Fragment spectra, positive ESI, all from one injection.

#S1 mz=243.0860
> 109.065 14 [C7H9O+]
> 123.044 16 [C7H7O2+]
> 140.047 47 [C7H8O3+•]
> 155.070 100 [C8H11O3+ (loss of C3H4O3)]
> 181.050 54 [C9H9O4+ (loss of C2H6O2)]
> 193.050 20 [C10H9O4+ (loss of CH6O2)]
> 207.065 22 [C11H11O4+ (loss of 2 H2O)]
> 215.059 37
> 225.076 21 [C11H13O5+ (loss of H2O)]
> 243.086 21 [C11H15O6+ precursor]
ID: Likely formula C11H14O6 ([M+H]+, ion C11H15O6+). Class: Organooxygen compounds. Observed at 74 s.
Candidates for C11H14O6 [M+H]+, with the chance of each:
2,3-dihydroxy-1-(4-hydroxy-3,5-dimethoxyphenyl)propan-1-one, COc1cc(C(=O)C(O)CO)cc(OC)c1O 0.48
methyl 2-hydroxy-2-(4-hydroxy-3,5-dimethoxyphenyl)acetate, COC(=O)C(O)c1cc(OC)c(O)c(OC)c1 0.04
none of these 0.48

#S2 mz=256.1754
> 89.060 100 [C4H9O2+]
> 90.063 5
> 133.086 59 [C6H13O3+]
> 134.089 4
> 140.068 11
> 151.097 6 [C6H15O4+]
> 177.112 8 [C8H17O4+ (loss of C2H9NO2)]
> 195.123 3
> 239.149 60 [C10H23O6+ (loss of NH3)]
> 240.153 8
ID: Best structure, with high confidence: pentaethylene glycol, OCCOCCOCCOCCOCCO (C10H22O6, [M+NH4]+). Class: Organooxygen compounds. Observed at 62 s.
Candidates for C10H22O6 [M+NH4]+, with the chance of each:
pentaethylene glycol, OCCOCCOCCOCCOCCO 0.90
none of these 0.10

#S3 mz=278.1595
> 86.097 19 [C5H12N+]
> 88.040 17 [C3H6NO2+]
> 123.044 36 [C7H7O2+]
> 145.073 21
> 149.024 32 [C8H5O3+]
> 214.144 72 [C11H20NO3+ (loss of CH2O2 + H2O)]
> 219.074 14
> 232.155 17 [C11H22NO4+ (loss of CH2O2)]
> 242.139 65 [C12H20NO4+ (loss of 2 H2O)]
> 260.149 100 [C12H22NO5+ (loss of H2O)]
ID: Likely formula C12H23NO6 ([M+H]+, ion C12H24NO6+). Observed at 33 s.

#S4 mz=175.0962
> 69.070 23 [C5H9+]
> 87.044 30 [C4H7O2+ (loss of C4H8O2)]
> 97.065 80 [C6H9O+ (loss of C2H6O3)]
> 101.060 24 [C5H9O2+ (loss of C3H6O2)]
> 111.080 73 [C7H11O+ (loss of CH2O2 + H2O)]
> 115.075 99 [C6H11O2+ (loss of C2H4O2)]
> 125.003 42
> 129.055 34 [C6H9O3+ (loss of C2H6O)]
> 139.075 100 [C8H11O2+ (loss of 2 H2O)]
> 157.086 48 [C8H13O3+ (loss of H2O)]
ID: Likely formula C8H14O4 ([M+H]+, ion C8H15O4+). Observed at 32 s.

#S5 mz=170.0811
> 72.045 10 [C3H6NO+ (loss of C5H6O2)]
> 89.071 14
> 109.029 8 [C6H5O2+ (loss of C2H7NO)]
> 126.031 8 [C6H6O3+•]
> 126.055 29 [C6H8NO2+ (loss of C2H4O)]
> 128.951 9
> 141.055 14 [C7H9O3+ (loss of CH3N)]
> 151.086 11
> 152.070 12 [C8H10NO2+ (loss of H2O)]
> 170.081 100 [C8H12NO3+ precursor]
ID: The ion is C8H12NO3+. Observed at 23 s.
Candidates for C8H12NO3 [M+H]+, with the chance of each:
1-(2-hydroxyethyl)-2-methylpyridin-1-ium-3,4-diol, Cc1c(O)c(O)cc[n+]1CCO 0.10
none of these 0.90

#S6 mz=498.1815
> 85.029 20 [C4H5O2+]
> 97.028 6 [C5H5O2+]
> 125.023 22 [C6H5O3+]
> 127.039 8 [C6H7O3+]
> 145.049 9 [C6H9O4+]
> 157.050 100 [C7H9O4+]
> 158.053 9
> 181.049 4
> 325.088 5
ID: Likely formula C19H28O14 ([M+NH4]+, ion C19H32NO14+). Observed at 28 s.
Candidates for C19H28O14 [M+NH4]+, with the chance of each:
COc1cc(OC2OC(COC3OC(CO)C(O)C(O)C3O)C(O)C(O)C2O)cc(O)c1O (in silico) 0.09
COc1c(O)cc(OC2OC(COC3OC(CO)C(O)C(O)C3O)C(O)C(O)C2O)cc1O (in silico) 0.04
none of these 0.87

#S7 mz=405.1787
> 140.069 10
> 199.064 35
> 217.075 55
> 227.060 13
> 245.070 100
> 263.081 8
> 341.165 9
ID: Unassigned. Observed at 63 s.

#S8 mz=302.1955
> 89.024 13 [C3H5O3+]
> 102.091 56 [C5H12NO+]
> 123.044 13 [C7H7O2+]
> 123.117 21 [C9H15+]
> 145.050 14 [C6H9O4+]
> 151.039 29 [C8H7O3+]
> 162.076 12 [C6H12NO4+]
> 169.050 6
> 202.107 57 [C9H16NO4+]
> 302.196 100 [C15H28NO5+ precursor]
ID: Likely formula C15H27NO5 ([M+H]+, ion C15H28NO5+). Observed at 39 s.
Candidates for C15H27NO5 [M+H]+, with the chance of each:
CC1(C)CC(O)CC(C)(C)N1CCOC(=O)CCC(=O)O 0.30
CC1(C)CC(OC(=O)CCC(=O)O)CC(C)(C)N1CCO 0.30
none of these 0.40

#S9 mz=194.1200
> 58.066 8 [C3H8N+]
> 87.044 4 [C4H7O2+]
> 89.060 100
> 107.070 6
> 131.001 4
> 133.086 25
> 135.044 21 [C8H7O2+ (loss of C3H9N)]
> 149.012 9
> 164.984 4
> 194.118 55 [C11H16NO2+ precursor]
ID: The ion is C11H16NO2+. Observed at 32 s.

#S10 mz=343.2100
> 89.060 21 [C4H9O2+]
> 105.034 46 [C7H5O+]
> 133.085 13 [C6H13O3+]
> 140.068 19
> 163.076 81 [C10H11O2+]
> 164.079 9
> 183.099 100 [C8H16NaO3+]
> 184.103 6
> 327.202 11
ID: The ion is C16H32NaO6+. Observed at 64 s.

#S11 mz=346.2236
> 62.061 3
> 81.070 7 [C6H9+]
> 102.091 100 [C5H12NO+]
> 123.117 20 [C9H15+]
> 149.060 4
> 346.224 43 [C17H32NO6+ precursor]
ID: Likely formula C17H31NO6 ([M+H]+, ion C17H32NO6+). Observed at 79 s.
Candidates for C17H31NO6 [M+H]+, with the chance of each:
CC1(C)CC(OC(=O)CCC(=O)OCCO)CC(C)(C)N1CCO (in silico) 0.16
CC1(C)CC(OCCOC(=O)CCC(=O)O)CC(C)(C)N1CCO (in silico) 0.05
none of these 0.79

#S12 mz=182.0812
> 113.964 25
> 119.049 20 [C8H7O+ (loss of CH5NO2)]
> 123.044 36 [C7H7O2+ (loss of C2H5NO)]
> 131.974 9
> 136.076 100 [C8H10NO+ (loss of CH2O2)]
> 137.079 9
> 147.044 19 [C9H7O2+ (loss of H2O + NH3)]
> 159.013 12
> 165.055 46 [C9H9O3+ (loss of NH3)]
> 182.081 13 [C9H12NO3+ precursor]
ID: [M+H]+ of C9H11NO3. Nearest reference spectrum Tyrosine, NC(Cc1ccc(O)cc1)C(=O)O; the fit is partial, so an isomer is as likely. (Carboxylic acids and derivatives). Observed at 23 s.

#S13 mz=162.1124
> 60.081 18 [C3H10N+]
> 84.960 1
> 85.028 5 [C4H5O2+ (loss of C3H11NO)]
> 102.091 6 [C5H12NO+ (loss of C2H4O2)]
> 103.039 24 [C4H7O3+ (loss of C3H9N)]
> 104.042 1
> 133.034 4
> 135.032 1
> 151.045 1
> 162.112 100 [C7H16NO3+ precursor]
ID: The ion is C7H16NO3+. Class: Organonitrogen compounds. Observed at 15 s.

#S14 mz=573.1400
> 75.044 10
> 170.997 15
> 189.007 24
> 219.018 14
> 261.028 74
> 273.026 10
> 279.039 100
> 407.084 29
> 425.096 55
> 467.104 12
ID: Unassigned. Observed at 21 s.

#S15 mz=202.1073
> 95.049 8 [C6H7O+]
> 97.065 12 [C6H9O+]
> 109.065 10 [C7H9O+ (loss of C2H7NO3)]
> 121.065 12 [C8H9O+ (loss of CH7NO3)]
> 125.060 100 [C7H9O2+ (loss of C2H7NO2)]
> 139.075 26 [C8H11O2+ (loss of CH5NO2)]
> 149.060 13 [C9H9O2+ (loss of 2 H2O + NH3)]
> 167.070 47 [C9H11O3+ (loss of H2O + NH3)]
> 185.081 63 [C9H13O4+ (loss of NH3)]
> 202.107 8 [C9H16NO4+ precursor]
ID: The ion is C9H16NO4+. Observed at 58 s.

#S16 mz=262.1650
> 60.081 14 [C3H10N+]
> 85.029 100 [C4H5O2+]
> 86.032 6
> 86.097 5 [C5H12N+]
> 87.044 7 [C4H7O2+]
> 101.060 5 [C5H9O2+]
> 145.050 24 [C6H9O4+]
> 149.012 5
> 230.083 9
> 262.165 88 [C12H24NO5+ precursor]
ID: [M+H]+ of CAR 5:0;O, C12H23NO5 (rule-based lipid annotation). Observed at 26 s.

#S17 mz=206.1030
> 81.070 26 [C6H9+]
> 111.080 12 [C7H11O+ (loss of CH5NO4)]
> 113.060 16 [C6H9O2+ (loss of C2H7NO3)]
> 120.081 29
> 125.060 63 [C7H9O2+ (loss of CH7NO3)]
> 129.055 14 [C6H9O3+ (loss of C2H7NO2)]
> 153.055 21 [C8H9O3+ (loss of 2 H2O + NH3)]
> 163.940 12
> 171.065 100 [C8H11O4+ (loss of H2O + NH3)]
> 189.076 15 [C8H13O5+ (loss of NH3)]
ID: Likely formula C8H12O5 ([M+NH4]+, ion C8H16NO5+). Observed at 34 s.

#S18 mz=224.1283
> 57.034 13 [C3H5O+]
> 58.066 14 [C3H8N+]
> 73.029 25 [C3H5O2+]
> 75.044 14 [C3H7O2+]
> 93.070 28 [C7H9+]
> 121.065 20 [C8H9O+]
> 155.975 13
> 165.054 49 [C9H9O3+ (loss of C3H9N)]
> 200.972 13
> 224.128 100 [C12H18NO3+ precursor]
ID: The ion is C12H18NO3+. Observed at 25 s.

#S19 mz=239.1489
> 59.050 15 [C3H7O+]
> 73.029 12 [C3H5O2+]
> 89.060 100 [C4H9O2+]
> 105.034 33 [C7H5O+]
> 133.086 39 [C6H13O3+]
> 163.075 35
> 177.112 6 [C8H17O4+ (loss of C2H6O2)]
> 195.123 21 [C8H19O5+ (loss of C2H4O)]
> 239.149 6 [C10H23O6+ precursor]
ID: The ion is C10H23O6+. Class: Organooxygen compounds. May be an in-source fragment. Observed at 59 s.

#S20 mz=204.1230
> 60.081 19 [C3H10N+ protonated trimethylamine]
> 85.029 100 [C4H5O2+ acylcarnitine marker]
> 86.032 4
> 100.076 6
> 138.055 3
> 144.102 3 [C7H14NO2+ (loss of C2H4O2)]
> 145.050 18 [C6H9O4+ (loss of C3H9N)]
> 204.123 43 [C9H18NO4+ precursor]
ID: Level 2: Acetylcarnitine | C9H18NO4 | [M]+ | C[N+](C)(C)CC(CC(=O)O)OC(C)=O. Belongs to Lipids and lipid-like molecules > Fatty Acyls. Observed at 18 s.

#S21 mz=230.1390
> 72.081 40
> 84.045 35
> 86.097 58
> 97.065 88 [C6H9O+]
> 116.071 100
> 118.086 25
> 133.101 48 [C10H13+ (loss of CH7NO4)]
> 175.112 33
> 183.113 45
> 193.122 31
ID: The ion is C11H20NO4+. Observed at 68 s.

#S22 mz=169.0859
> 81.070 49 [C6H9+ (loss of C3H4O3)]
> 95.086 41 [C7H11+ (loss of C2H2O3)]
> 109.029 30 [C6H5O2+ (loss of C3H8O)]
> 109.065 76 [C7H9O+ (loss of C2H4O2)]
> 123.080 70 [C8H11O+ (loss of CH2O2)]
> 127.039 29 [C6H7O3+ (loss of C3H6)]
> 137.023 57
> 141.055 63 [C7H9O3+ (loss of C2H4)]
> 141.091 100 [C8H13O2+ (loss of CO)]
> 151.076 34 [C9H11O2+ (loss of H2O)]
ID: The ion is C9H13O3+. Observed at 51 s.

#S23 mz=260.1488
> 86.097 80 [C5H12N+]
> 96.044 34 [C5H6NO+]
> 197.129 30
> 201.043 62
> 214.144 100 [C11H20NO3+ (loss of CH2O2)]
> 215.058 35
> 233.070 31
> 237.909 57
> 242.140 30 [C12H20NO4+ (loss of H2O)]
> 260.150 65 [C12H22NO5+ precursor]
ID: The ion is C12H22NO5+. Class: Carboxylic acids and derivatives. Observed at 34 s.

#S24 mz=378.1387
> 85.029 7 [C4H5O2+]
> 95.049 5 [C6H7O+]
> 123.044 11 [C7H7O2+]
> 140.047 46 [C7H8O3+•]
> 140.068 4
> 155.070 61 [C8H11O3+]
> 156.074 5
> 180.087 5 [C6H14NO5+]
> 199.060 100 [C9H11O5+]
> 200.064 6
ID: Glucosyringic acid, COc1cc(C(=O)O)cc(OC)c1OC1OC(CO)C(O)C(O)C1O or a close isomer (C15H20O10, [M+NH4]+). Class: Tannins. Observed at 63 s.
Candidates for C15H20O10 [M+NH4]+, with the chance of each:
Glucosyringic acid, COc1cc(C(=O)O)cc(OC)c1OC1OC(CO)C(O)C(O)C1O 0.40
Benzoic acid + 1O, 2MeO, O-Hex, COc1cc(C(=O)OC2OC(CO)C(O)C(O)C2O)cc(OC)c1O 0.12
none of these 0.48

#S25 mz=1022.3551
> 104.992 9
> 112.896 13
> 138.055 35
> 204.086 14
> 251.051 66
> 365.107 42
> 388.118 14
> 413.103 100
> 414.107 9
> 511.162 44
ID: Unknown. Observed at 16 s.

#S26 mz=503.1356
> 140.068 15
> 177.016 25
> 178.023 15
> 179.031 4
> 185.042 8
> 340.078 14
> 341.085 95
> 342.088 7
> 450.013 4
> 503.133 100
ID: No confident match or formula. Observed at 29 s.

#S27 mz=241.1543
> 57.034 3 [C3H5O+]
> 58.066 2 [C3H8N+]
> 75.044 4 [C3H7O2+]
> 84.081 2 [C5H10N+]
> 114.066 2
> 131.070 2 [C6H11O3+]
> 164.070 3 [C9H10NO2+ (loss of C3H11NO)]
> 181.059 3
> 196.097 8 [C10H14NO3+ (loss of C2H7N)]
> 241.155 100 [C12H21N2O3+ precursor]
ID: The ion is C12H21N2O3+. Observed at 23 s.

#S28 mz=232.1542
> 60.081 8 [C3H10N+]
> 74.060 6
> 84.960 5
> 85.029 100 [C4H5O2+]
> 86.032 4
> 144.102 3 [C7H14NO2+ (loss of C4H8O2)]
> 173.081 19 [C8H13O4+ (loss of C3H9N)]
> 208.955 3
> 215.089 9
> 232.154 39 [C11H22NO4+ precursor]
ID: CAR 4:0, C11H21NO4, [M+H]+ (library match). Compound class: acylcarnitine. Observed at 37 s.

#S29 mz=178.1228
> 58.066 19 [C3H8N+]
> 73.029 3
> 91.054 13 [C7H7+ (loss of C4H9NO)]
> 119.049 48 [C8H7O+ (loss of C3H9N)]
> 120.053 4
> 128.951 4
> 136.076 31 [C8H10NO+ (loss of C3H6)]
> 137.079 3
> 149.012 7
> 178.123 100 [C11H16NO+ precursor]
ID: The ion is C11H16NO+. Observed at 80 s.
Candidates, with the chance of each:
Deterenol, CC(C)NCC(O)c1ccc(O)cc1 as [M+H-H2O]+ 0.16
trimethyl(phenacyl)azanium, C[N+](C)(C)CC(=O)c1ccccc1 as [M]+ 0.09
none of these 0.75

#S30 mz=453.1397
> 85.029 5 [C4H5O2+]
> 123.044 46 [C7H7O2+]
> 139.039 100 [C7H7O3+]
> 140.042 7
> 140.068 27
> 147.044 7 [C9H7O2+]
> 165.055 23 [C9H9O3+]
> 203.124 4
> 207.066 5 [C11H11O4+]
> 291.085 31 [C15H15O6+]
ID: Likely formula C21H24O11 ([M+H]+, ion C21H25O11+). Class: Flavonoids. Observed at 59 s.
Candidates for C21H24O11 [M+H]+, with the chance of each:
Catechin 7-O-glucopyranoside, OCC1OC(Oc2cc(O)c3c(c2)OC(c2ccc(O)c(O)c2)C(O)C3)C(O)C(O)C1O 0.50
Catechin-5-O-glucoside, OCC1OC(Oc2cc(O)cc3c2CC(O)C(c2ccc(O)c(O)c2)O3)C(O)C(O)C1O 0.17
Catechin 4'-O-glucopyranoside, OCC1OC(Oc2ccc(C3Oc4cc(O)cc(O)c4CC3O)cc2O)C(O)C(O)C1O 0.07
Catechin 3'-glucoside, OCC1OC(Oc2cc(C3Oc4cc(O)cc(O)c4CC3O)ccc2O)C(O)C(O)C1O 0.05
none of these 0.21

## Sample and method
Source: Homo sapiens
Acquired on: Q Exactive
This injection: extract: ethanol-water (9:1); material: feces; method: C18 reverse phase, positive ESI, Q Exactive; time: day 5
Accession: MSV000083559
